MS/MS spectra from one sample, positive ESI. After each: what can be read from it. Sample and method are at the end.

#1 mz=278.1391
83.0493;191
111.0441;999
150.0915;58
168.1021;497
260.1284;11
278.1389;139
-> Ion C15H20NO4+, likely [M+H]+ of C15H19NO4; structure open. It comes off at 2.1 min.
Peak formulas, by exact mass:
  83.0493 C5H7O+ (loss of C10H13NO3)
  111.0441 C6H7O2+ (loss of C9H13NO2)
  150.0915 C9H12NO+ (loss of C6H8O3)
  168.1021 C9H14NO2+ (loss of C6H6O2)
  278.1389 C15H20NO4+ precursor

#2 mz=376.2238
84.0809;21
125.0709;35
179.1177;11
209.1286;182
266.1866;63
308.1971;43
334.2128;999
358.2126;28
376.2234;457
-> Ion C20H30N3O4+, likely [M+H]+ of C20H29N3O4; structure open. It comes off at 2.2 min.
Peak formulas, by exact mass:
  209.1286 C11H17N2O2+ (loss of C9H13NO2)
  266.1866 C14H24N3O2+ (loss of C6H6O2)
  308.1971 C16H26N3O3+ (loss of C4H4O)
  334.2128 C18H28N3O3+ (loss of C2H2O)
  376.2234 C20H30N3O4+ precursor

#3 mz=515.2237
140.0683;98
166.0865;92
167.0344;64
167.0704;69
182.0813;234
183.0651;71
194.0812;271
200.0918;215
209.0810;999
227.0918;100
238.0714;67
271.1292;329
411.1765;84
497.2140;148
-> Tentative composition C23H35N2O11+. It comes off at 2.2 min.
Peak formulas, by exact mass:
  166.0865 C9H12NO2+
  167.0344 C8H7O4+
  167.0704 C9H11O3+
  182.0813 C9H12NO3+
  183.0651 C9H11O4+
  194.0812 C10H12NO3+
  200.0918 C9H14NO4+
  209.0810 C11H13O4+
  227.0918 C11H15O5+
  238.0714 C11H12NO5+
  271.1292 C12H19N2O5+
  411.1765 C19H27N2O8+ (loss of C4H8O3)
  497.2140 C23H33N2O10+ (loss of H2O)

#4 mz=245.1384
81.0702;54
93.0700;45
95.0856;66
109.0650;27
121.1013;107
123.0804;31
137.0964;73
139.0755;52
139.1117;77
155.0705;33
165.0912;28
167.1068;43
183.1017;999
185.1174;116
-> Ion formula C12H21O5+; adduct and structure open. It comes off at 2.2 min.
Peak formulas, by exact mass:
  81.0702 C6H9+ (loss of C6H12O5)
  93.0700 C7H9+ (loss of C5H12O5)
  95.0856 C7H11+ (loss of C5H10O5)
  121.1013 C9H13+ (loss of C3H8O5)
  137.0964 C9H13O+ (loss of C3H8O4)
  139.0755 C8H11O2+ (loss of C4H10O3)
  139.1117 C9H15O+ (loss of C3H6O4)
  167.1068 C10H15O2+ (loss of C2H6O3)
  183.1017 C10H15O3+ (loss of C2H6O2)
  185.1174 C10H17O3+ (loss of C2H4O2)

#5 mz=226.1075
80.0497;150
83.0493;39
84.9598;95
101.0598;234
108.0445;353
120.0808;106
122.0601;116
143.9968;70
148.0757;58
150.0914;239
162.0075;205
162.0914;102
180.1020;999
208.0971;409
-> Ion C11H16NO4+, likely [M+H]+ of C11H15NO4; structure open. It comes off at 2.2 min.
Peak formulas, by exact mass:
  80.0497 C5H6N+ (loss of C6H10O4)
  101.0598 C5H9O2+ (loss of C6H7NO2)
  108.0445 C6H6NO+ (loss of C5H10O3)
  120.0808 C8H10N+ (loss of C3H6O4)
  122.0601 C7H8NO+ (loss of C4H8O3)
  148.0757 C9H10NO+ (loss of C2H6O3)
  150.0914 C9H12NO+ (loss of C2H4O3)
  162.0914 C10H12NO+ (loss of CH2O2 + H2O)
  180.1020 C10H14NO2+ (loss of CH2O2)
  208.0971 C11H14NO3+ (loss of H2O)
Ranked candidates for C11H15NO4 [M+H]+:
  11% 5-[2-formyl-5-(hydroxymethyl)pyrrol-1-yl]pentanoic acid, O=Cc1ccc(CO)n1CCCCC(=O)O (in silico)
  89% none of these

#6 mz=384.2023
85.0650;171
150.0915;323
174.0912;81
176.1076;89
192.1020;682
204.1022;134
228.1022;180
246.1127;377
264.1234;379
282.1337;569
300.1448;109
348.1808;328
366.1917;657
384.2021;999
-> Ion C19H30NO7+, likely [M+H]+ of C19H29NO7; structure open. It comes off at 2.2 min.
Peak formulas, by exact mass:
  85.0650 C5H9O+
  150.0915 C9H12NO+
  174.0912 C11H12NO+
  176.1076 C11H14NO+
  192.1020 C11H14NO2+ (loss of C8H16O5)
  204.1022 C12H14NO2+ (loss of C7H16O5)
  264.1234 C14H18NO4+ (loss of C5H12O3)
  282.1337 C14H20NO5+ (loss of C5H10O2)
  300.1448 C14H22NO6+ (loss of C5H8O)
  348.1808 C19H26NO5+ (loss of 2 H2O)
  366.1917 C19H28NO6+ (loss of H2O)
  384.2021 C19H30NO7+ precursor

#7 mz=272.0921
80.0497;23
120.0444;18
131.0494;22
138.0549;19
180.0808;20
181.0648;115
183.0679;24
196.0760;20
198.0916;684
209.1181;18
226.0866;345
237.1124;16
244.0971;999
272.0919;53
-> Ion formula C15H14NO4+; adduct and structure open. Class: Carboxylic acids and derivatives. It comes off at 2.3 min.
Peak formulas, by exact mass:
  181.0648 C13H9O+ (loss of C2H5NO3)
  198.0916 C13H12NO+ (loss of C2H2O3)
  226.0866 C14H12NO2+ (loss of CH2O2)
  244.0971 C14H14NO3+ (loss of CO)
  272.0919 C15H14NO4+ precursor
Ranked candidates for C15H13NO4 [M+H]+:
  12% O=Cc1ccc2n1C(Cc1ccc(O)cc1)C(=O)OC2
  88% none of these

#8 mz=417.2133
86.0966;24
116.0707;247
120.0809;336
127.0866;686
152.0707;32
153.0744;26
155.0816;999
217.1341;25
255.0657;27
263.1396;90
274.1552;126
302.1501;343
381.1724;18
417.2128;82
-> Ion C21H29N4O5+, likely [M+H]+ of C21H28N4O5; structure open. It comes off at 2.3 min.
Peak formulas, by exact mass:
  116.0707 C5H10NO2+
  120.0809 C8H10N+
  127.0866 C6H11N2O+
  155.0816 C7H11N2O2+
  263.1396 C14H19N2O3+ (loss of C7H10N2O2)
  274.1552 C15H20N3O2+ (loss of C6H9NO3)
  302.1501 C16H20N3O3+ (loss of C5H9NO2)
  417.2128 C21H29N4O5+ precursor
Ranked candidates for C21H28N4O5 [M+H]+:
  21% NCC(=O)N1CCCC1C(=O)NC(Cc1ccccc1)C(=O)N1CCCC1C(=O)O (in silico)
  79% none of these

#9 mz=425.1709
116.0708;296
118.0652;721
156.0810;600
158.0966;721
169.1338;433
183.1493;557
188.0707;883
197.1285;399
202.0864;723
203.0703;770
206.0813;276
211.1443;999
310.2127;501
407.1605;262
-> Ion C23H25N2O6+, likely [M+H]+ of C23H24N2O6; structure open. Class: Carboxylic acids and derivatives. It comes off at 2.3 min.
Peak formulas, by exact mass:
  116.0708 C5H10NO2+
  118.0652 C8H8N+
  156.0810 C11H10N+
  158.0966 C11H12N+
  169.1338 C9H17N2O+
  188.0707 C11H10NO2+
  197.1285 C10H17N2O2+
  202.0864 C12H12NO2+
  203.0703 C12H11O3+
  206.0813 C11H12NO3+
  211.1443 C11H19N2O2+
  407.1605 C23H23N2O5+ (loss of H2O)

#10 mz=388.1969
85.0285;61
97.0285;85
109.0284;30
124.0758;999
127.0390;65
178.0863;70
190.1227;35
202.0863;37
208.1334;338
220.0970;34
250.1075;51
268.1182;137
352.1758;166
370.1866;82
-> Tentative composition C18H30NO8+. Another ion of the same compound would help confirm this. It comes off at 2.3 min.
Peak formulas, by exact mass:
  85.0285 C4H5O2+
  97.0285 C5H5O2+
  124.0758 C7H10NO+
  127.0390 C6H7O3+
  178.0863 C10H12NO2+
  208.1334 C12H18NO2+ (loss of C6H12O6)
  268.1182 C13H18NO5+ (loss of C5H12O3)
  352.1758 C18H26NO6+ (loss of 2 H2O)
  370.1866 C18H28NO7+ (loss of H2O)

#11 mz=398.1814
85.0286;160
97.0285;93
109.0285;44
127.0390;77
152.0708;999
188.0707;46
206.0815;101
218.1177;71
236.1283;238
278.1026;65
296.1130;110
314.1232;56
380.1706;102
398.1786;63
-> Ion formula C19H28NO8+; adduct and structure open. It comes off at 2.3 min.
Peak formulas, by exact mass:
  85.0286 C4H5O2+
  97.0285 C5H5O2+
  109.0285 C6H5O2+
  127.0390 C6H7O3+
  152.0708 C8H10NO2+
  188.0707 C11H10NO2+
  206.0815 C11H12NO3+ (loss of C8H16O5)
  218.1177 C13H16NO2+ (loss of C6H12O6)
  236.1283 C13H18NO3+ (loss of C6H10O5)
  278.1026 C14H16NO5+ (loss of C5H12O3)
  296.1130 C14H18NO6+ (loss of C5H10O2)
  314.1232 C14H20NO7+ (loss of C5H8O)
  380.1706 C19H26NO7+ (loss of H2O)
  398.1786 C19H28NO8+ precursor

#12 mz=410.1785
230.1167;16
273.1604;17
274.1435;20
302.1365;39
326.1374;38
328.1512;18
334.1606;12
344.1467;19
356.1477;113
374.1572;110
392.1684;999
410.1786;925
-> C18H29NNaO8+ fits the precursor and fragments; [M+Na]+ of C18H29NO8. Structure not assigned. It comes off at 2.3 min.
Peak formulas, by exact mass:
  392.1684 C18H27NNaO7+ (loss of H2O)
  410.1786 C18H29NNaO8+ precursor

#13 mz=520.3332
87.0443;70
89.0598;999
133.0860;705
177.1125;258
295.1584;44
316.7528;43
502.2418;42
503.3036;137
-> [M+NH4]+, C22H46O12, OCCOCCOCCOCCOCCOCCOCCOCCOCCOCCOCCO, undecaethylene glycol [level 2] A positional isomer or stereoisomer could give the same spectrum. It comes off at 2.3 min.
Peak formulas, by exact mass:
  87.0443 C4H7O2+
  89.0598 C4H9O2+
  133.0860 C6H13O3+
  177.1125 C8H17O4+

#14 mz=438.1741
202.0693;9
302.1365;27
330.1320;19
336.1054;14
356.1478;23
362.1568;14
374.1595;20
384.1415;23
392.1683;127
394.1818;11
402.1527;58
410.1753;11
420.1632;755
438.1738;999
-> Ion C19H29NNaO9+, likely [M+Na]+ of C19H29NO9; structure open. It comes off at 2.3 min.
Peak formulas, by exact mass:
  392.1683 C18H27NNaO7+ (loss of CH2O2)
  420.1632 C19H27NNaO8+ (loss of H2O)
  438.1738 C19H29NNaO9+ precursor

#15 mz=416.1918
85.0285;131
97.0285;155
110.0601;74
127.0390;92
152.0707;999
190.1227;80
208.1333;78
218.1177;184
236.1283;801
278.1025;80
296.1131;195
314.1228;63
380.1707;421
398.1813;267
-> Ion formula C19H30NO9+; adduct and structure open. It comes off at 2.3 min.
Peak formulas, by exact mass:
  85.0285 C4H5O2+
  97.0285 C5H5O2+
  110.0601 C6H8NO+
  127.0390 C6H7O3+
  152.0707 C8H10NO2+
  190.1227 C12H16NO+
  208.1333 C12H18NO2+
  218.1177 C13H16NO2+ (loss of C6H14O7)
  236.1283 C13H18NO3+ (loss of C6H12O6)
  296.1131 C14H18NO6+ (loss of C5H12O3)
  314.1228 C14H20NO7+ (loss of C5H10O2)
  380.1707 C19H26NO7+ (loss of 2 H2O)
  398.1813 C19H28NO8+ (loss of H2O)

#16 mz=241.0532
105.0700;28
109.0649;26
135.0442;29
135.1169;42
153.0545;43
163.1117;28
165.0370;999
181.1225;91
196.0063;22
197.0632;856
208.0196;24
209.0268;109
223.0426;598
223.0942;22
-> Tentative composition C11H13O4S+. It comes off at 2.4 min.
Peak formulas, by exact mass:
  153.0545 C8H9O3+ (loss of C3H4OS)
  165.0370 C9H9OS+ (loss of C2H4O3)
  197.0632 C10H13O2S+ (loss of CO2)
  209.0268 C10H9O3S+ (loss of CH4O)
  223.0426 C11H11O3S+ (loss of H2O)

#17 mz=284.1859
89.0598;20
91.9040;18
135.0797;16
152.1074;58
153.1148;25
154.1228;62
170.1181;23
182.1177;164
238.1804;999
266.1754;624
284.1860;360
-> Ion formula C15H26NO4+; adduct and structure open. It comes off at 2.4 min.
Peak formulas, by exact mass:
  152.1074 C9H14NO+ (loss of C6H12O3)
  154.1228 C9H16NO+ (loss of C6H10O3)
  182.1177 C10H16NO2+ (loss of C5H10O2)
  238.1804 C14H24NO2+ (loss of CH2O2)
  266.1754 C15H24NO3+ (loss of H2O)
  284.1860 C15H26NO4+ precursor

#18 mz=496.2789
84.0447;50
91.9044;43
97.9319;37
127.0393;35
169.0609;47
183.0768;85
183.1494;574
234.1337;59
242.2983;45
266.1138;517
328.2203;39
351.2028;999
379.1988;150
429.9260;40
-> Ion C23H38N5O7+, likely [M+H]+ of C23H37N5O7; structure open. Class: Polypeptides. It comes off at 2.4 min.
Peak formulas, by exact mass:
  84.0447 C4H6NO+
  169.0609 C7H9N2O3+
  183.0768 C8H11N2O3+
  183.1494 C10H19N2O+
  234.1337 C10H20NO5+
  266.1138 C12H16N3O4+
  351.2028 C17H27N4O4+ (loss of C6H11NO3)
  379.1988 C18H27N4O5+ (loss of C5H11NO2)
Ranked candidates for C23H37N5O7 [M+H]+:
  15% CCC(C)C(NC(=O)C1CCCN1C(=O)CNC(=O)C1CCC(=O)N1)C(=O)NC(C(=O)O)C(C)C (in silico)
  4% CC(C)CC(NC(=O)C1CCCN1C(=O)CNC(=O)C1CCC(=O)N1)C(=O)NC(C(=O)O)C(C)C (in silico)
  81% none of these

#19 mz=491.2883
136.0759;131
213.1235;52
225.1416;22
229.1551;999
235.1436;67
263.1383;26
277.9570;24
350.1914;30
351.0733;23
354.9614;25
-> Ion formula C25H39N4O6+; adduct and structure open. It comes off at 2.4 min.
Peak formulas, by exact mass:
  136.0759 C8H10NO+
  213.1235 C10H17N2O3+
  229.1551 C11H21N2O3+
  235.1436 C13H19N2O2+

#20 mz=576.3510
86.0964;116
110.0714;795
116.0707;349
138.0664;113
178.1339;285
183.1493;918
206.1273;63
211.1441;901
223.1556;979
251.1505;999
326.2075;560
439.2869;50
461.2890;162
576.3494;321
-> Ion C28H46N7O6+, likely [M+H]+ of C28H45N7O6; structure open. Class: Polypeptides. It comes off at 2.4 min.
Peak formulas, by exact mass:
  86.0964 C5H12N+
  110.0714 C5H8N3+
  116.0707 C5H10NO2+
  138.0664 C6H8N3O+
  178.1339 C10H16N3+
  183.1493 C10H19N2O+
  211.1441 C11H19N2O2+
  223.1556 C11H19N4O+
  251.1505 C12H19N4O2+
  326.2075 C16H28N3O4+
  576.3494 C28H46N7O6+ precursor
Ranked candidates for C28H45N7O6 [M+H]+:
  30% CC(C)CC(NC(=O)C1CCCN1C(=O)C(CC(C)C)NC(=O)C(N)Cc1cnc[nH]1)C(=O)N1CCCC1C(=O)O
  4% CC(C)CC(N)C(=O)NC(Cc1cnc[nH]1)C(=O)N1CCCC1C(=O)NC(CC(C)C)C(=O)N1CCCC1C(=O)O (in silico)
  66% none of these

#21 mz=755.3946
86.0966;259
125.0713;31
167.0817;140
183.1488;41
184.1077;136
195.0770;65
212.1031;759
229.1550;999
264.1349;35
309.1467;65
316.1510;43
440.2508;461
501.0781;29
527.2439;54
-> Ion C33H55N8O12+, likely [M+H]+ of C33H54N8O12; structure open. It comes off at 2.5 min.
Peak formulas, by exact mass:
  86.0966 C5H12N+
  167.0817 C8H11N2O2+
  183.1488 C10H19N2O+
  184.1077 C8H14N3O2+
  195.0770 C9H11N2O3+
  212.1031 C9H14N3O3+
  229.1550 C11H21N2O3+
  309.1467 C16H17N6O+

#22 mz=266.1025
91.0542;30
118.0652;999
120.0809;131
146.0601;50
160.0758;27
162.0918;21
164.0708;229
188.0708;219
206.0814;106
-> Ion C13H16NO5+, likely [M+H]+ of C13H15NO5; structure open. Class: Carboxylic acids and derivatives. It comes off at 2.5 min.
Peak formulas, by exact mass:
  118.0652 C8H8N+ (loss of C5H8O5)
  120.0809 C8H10N+ (loss of C5H6O5)
  146.0601 C9H8NO+ (loss of C4H8O4)
  164.0708 C9H10NO2+ (loss of C4H6O3)
  188.0708 C11H10NO2+ (loss of C2H6O3)
  206.0814 C11H12NO3+ (loss of C2H4O2)
Ranked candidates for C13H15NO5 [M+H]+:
  11% CC(=O)NC(C(=O)O)C(OC(C)=O)c1ccccc1 (in silico)
  89% none of these

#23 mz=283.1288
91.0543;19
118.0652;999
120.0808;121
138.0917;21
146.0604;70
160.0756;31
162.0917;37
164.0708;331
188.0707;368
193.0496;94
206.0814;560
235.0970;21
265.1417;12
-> Ion C13H19N2O5+, likely [M+NH4]+ of C13H15NO5; structure open. Class: Carboxylic acids and derivatives. It comes off at 2.5 min.
Peak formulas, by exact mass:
  118.0652 C8H8N+ (loss of C5H11NO5)
  120.0808 C8H10N+ (loss of C5H9NO5)
  146.0604 C9H8NO+ (loss of C4H11NO4)
  164.0708 C9H10NO2+ (loss of C4H9NO3)
  188.0707 C11H10NO2+ (loss of C2H9NO3)
  193.0496 C10H9O4+ (loss of C3H10N2O)
  206.0814 C11H12NO3+ (loss of C2H7NO2)
Ranked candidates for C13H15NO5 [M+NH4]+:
  17% CC(=O)NC(C(=O)O)C(OC(C)=O)c1ccccc1 (in silico)
  83% none of these

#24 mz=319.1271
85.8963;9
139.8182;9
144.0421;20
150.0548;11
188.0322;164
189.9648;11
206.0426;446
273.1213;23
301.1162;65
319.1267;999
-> Ion C14H20N2NaO5+, likely [M+Na]+ of C14H20N2O5; structure open. It comes off at 2.5 min.
Peak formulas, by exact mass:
  144.0421 C7H7NNaO+ (loss of C7H13NO4)
  188.0322 C8H7NNaO3+ (loss of C6H13NO2)
  206.0426 C8H9NNaO4+ (loss of C6H11NO)
  273.1213 C13H18N2NaO3+ (loss of CH2O2)
  301.1162 C14H18N2NaO4+ (loss of H2O)
  319.1267 C14H20N2NaO5+ precursor
Ranked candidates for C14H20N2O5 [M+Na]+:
  6% CCC(C)C(NC(=O)CCCN1C(=O)C=CC1=O)C(=O)O (in silico)
  5% CC(C)CC(NC(=O)CCCN1C(=O)C=CC1=O)C(=O)O (in silico)
  89% none of these

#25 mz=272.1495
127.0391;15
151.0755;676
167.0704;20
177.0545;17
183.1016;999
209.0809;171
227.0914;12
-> Ion formula C13H22NO5+; adduct and structure open. It comes off at 2.5 min.
Peak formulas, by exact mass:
  151.0755 C9H11O2+ (loss of C4H11NO3)
  183.1016 C10H15O3+ (loss of C3H7NO2)
  209.0809 C11H13O4+ (loss of C2H9NO)

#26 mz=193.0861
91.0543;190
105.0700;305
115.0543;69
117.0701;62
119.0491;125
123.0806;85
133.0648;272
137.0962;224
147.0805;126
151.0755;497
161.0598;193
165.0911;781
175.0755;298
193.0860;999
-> Ion formula C11H13O3+; adduct and structure open. It comes off at 2.5 min.
Peak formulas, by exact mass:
  91.0543 C7H7+ (loss of C4H6O3)
  105.0700 C8H9+ (loss of C3H4O3)
  115.0543 C9H7+ (loss of C2H6O3)
  117.0701 C9H9+ (loss of C2H4O3)
  119.0491 C8H7O+ (loss of C3H6O2)
  123.0806 C8H11O+ (loss of C3H2O2)
  133.0648 C9H9O+ (loss of C2H4O2)
  137.0962 C9H13O+ (loss of C2O2)
  147.0805 C10H11O+ (loss of CH2O2)
  151.0755 C9H11O2+ (loss of C2H2O)
  161.0598 C10H9O2+ (loss of CH4O)
  165.0911 C10H13O2+ (loss of CO)
  175.0755 C11H11O2+ (loss of H2O)
  193.0860 C11H13O3+ precursor

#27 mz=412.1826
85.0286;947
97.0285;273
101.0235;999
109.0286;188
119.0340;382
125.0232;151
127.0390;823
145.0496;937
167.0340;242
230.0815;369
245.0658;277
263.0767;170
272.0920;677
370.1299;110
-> Ion C16H30NO11+, likely [M+NH4]+ of C16H26O11; structure open. It comes off at 2.5 min.
Peak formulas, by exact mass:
  85.0286 C4H5O2+
  97.0285 C5H5O2+
  101.0235 C4H5O3+
  109.0286 C6H5O2+
  119.0340 C4H7O4+
  125.0232 C6H5O3+
  127.0390 C6H7O3+
  145.0496 C6H9O4+
  167.0340 C8H7O4+
  263.0767 C10H15O8+ (loss of C6H15NO3)

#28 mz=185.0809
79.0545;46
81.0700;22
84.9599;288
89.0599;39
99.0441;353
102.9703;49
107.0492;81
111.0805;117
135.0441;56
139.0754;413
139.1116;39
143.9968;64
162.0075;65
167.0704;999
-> Ion formula C9H13O4+; adduct and structure open. It comes off at 2.6 min.
Peak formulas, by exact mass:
  79.0545 C6H7+ (loss of C3H6O4)
  99.0441 C5H7O2+ (loss of C4H6O2)
  107.0492 C7H7O+ (loss of C2H6O3)
  111.0805 C7H11O+ (loss of C2H2O3)
  135.0441 C8H7O2+ (loss of CH6O2)
  139.0754 C8H11O2+ (loss of CH2O2)
  167.0704 C9H11O3+ (loss of H2O)

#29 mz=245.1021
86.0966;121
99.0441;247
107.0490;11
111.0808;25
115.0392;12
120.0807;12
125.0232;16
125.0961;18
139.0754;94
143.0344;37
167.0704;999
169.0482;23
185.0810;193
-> Formula C11H16O6 ([M+H]+), rings plus double bonds: 4. No structure assigned. It comes off at 2.6 min.
Peak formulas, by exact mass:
  99.0441 C5H7O2+ (loss of C6H10O4)
  139.0754 C8H11O2+ (loss of C3H6O4)
  167.0704 C9H11O3+ (loss of C2H6O3)
  185.0810 C9H13O4+ (loss of C2H4O2)

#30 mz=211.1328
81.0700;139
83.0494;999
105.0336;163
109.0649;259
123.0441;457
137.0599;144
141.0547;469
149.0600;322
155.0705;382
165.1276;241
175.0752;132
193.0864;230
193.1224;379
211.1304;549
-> Ion formula C12H19O3+; adduct and structure open. It comes off at 2.6 min.
Peak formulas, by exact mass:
  81.0700 C6H9+ (loss of C6H10O3)
  83.0494 C5H7O+ (loss of C7H12O2)
  105.0336 C7H5O+ (loss of C5H14O2)
  109.0649 C7H9O+ (loss of C5H10O2)
  123.0441 C7H7O2+ (loss of C5H12O)
  137.0599 C8H9O2+ (loss of C4H10O)
  141.0547 C7H9O3+ (loss of C5H10)
  149.0600 C9H9O2+ (loss of C3H10O)
  155.0705 C8H11O3+ (loss of C4H8)
  165.1276 C11H17O+ (loss of CH2O2)
  193.1224 C12H17O2+ (loss of H2O)

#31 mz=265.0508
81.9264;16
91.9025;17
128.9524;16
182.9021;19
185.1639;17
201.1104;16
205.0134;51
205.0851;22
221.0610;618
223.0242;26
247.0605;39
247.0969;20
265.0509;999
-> Ion C11H14NaO4S+, likely [M+Na]+ of C11H14O4S; structure open. Another ion of the same compound would help confirm this. It comes off at 2.6 min.
Peak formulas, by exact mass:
  221.0610 C10H14NaO2S+ (loss of CO2)
  265.0509 C11H14NaO4S+ precursor

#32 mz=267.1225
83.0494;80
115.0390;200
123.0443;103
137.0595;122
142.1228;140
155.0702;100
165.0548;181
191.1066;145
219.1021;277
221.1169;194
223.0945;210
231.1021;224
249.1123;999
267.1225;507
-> Ion C14H19O5+, likely [M+H]+ of C14H18O5; structure open. It comes off at 2.7 min.
Peak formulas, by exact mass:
  83.0494 C5H7O+ (loss of C9H12O4)
  115.0390 C5H7O3+ (loss of C9H12O2)
  123.0443 C7H7O2+ (loss of C7H12O3)
  137.0595 C8H9O2+ (loss of C6H10O3)
  155.0702 C8H11O3+ (loss of C6H8O2)
  165.0548 C9H9O3+ (loss of C5H10O2)
  191.1066 C12H15O2+ (loss of C2H4O3)
  219.1021 C13H15O3+ (loss of CH4O2)
  221.1169 C13H17O3+ (loss of CH2O2)
  231.1021 C14H15O3+ (loss of 2 H2O)
  249.1123 C14H17O4+ (loss of H2O)
  267.1225 C14H19O5+ precursor
Ranked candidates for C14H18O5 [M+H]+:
  25% CC1(C)CC(=O)C2=C(C1)OC1(O)CC2C2COC1O2
  7% CCC1(C)C(=O)C=C2C(C)=C(CO)OCC2(O)C1=O (in silico)
  5% CC(O)=C1C(=O)OCC1(C)C1(C)OC(=O)C(C)=C1C
  63% none of these

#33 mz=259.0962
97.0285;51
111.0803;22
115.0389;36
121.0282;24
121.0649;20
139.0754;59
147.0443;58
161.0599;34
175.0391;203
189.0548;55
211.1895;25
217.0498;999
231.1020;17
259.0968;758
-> Ion formula C15H15O4+; adduct and structure open. It comes off at 2.7 min.
Peak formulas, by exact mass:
  97.0285 C5H5O2+ (loss of C10H10O2)
  139.0754 C8H11O2+ (loss of C7H4O2)
  147.0443 C9H7O2+ (loss of C6H8O2)
  175.0391 C10H7O3+ (loss of C5H8O)
  189.0548 C11H9O3+ (loss of C4H6O)
  217.0498 C12H9O4+ (loss of C3H6)
  259.0968 C15H15O4+ precursor

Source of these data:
Organism: Bacillus subtilis
Mass spectrometer: Q Exactive
Preparation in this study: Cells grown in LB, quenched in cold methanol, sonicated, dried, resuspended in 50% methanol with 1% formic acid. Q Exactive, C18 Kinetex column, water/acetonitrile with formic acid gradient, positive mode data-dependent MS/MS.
Dataset: Bacillus-Fungus interaction IV
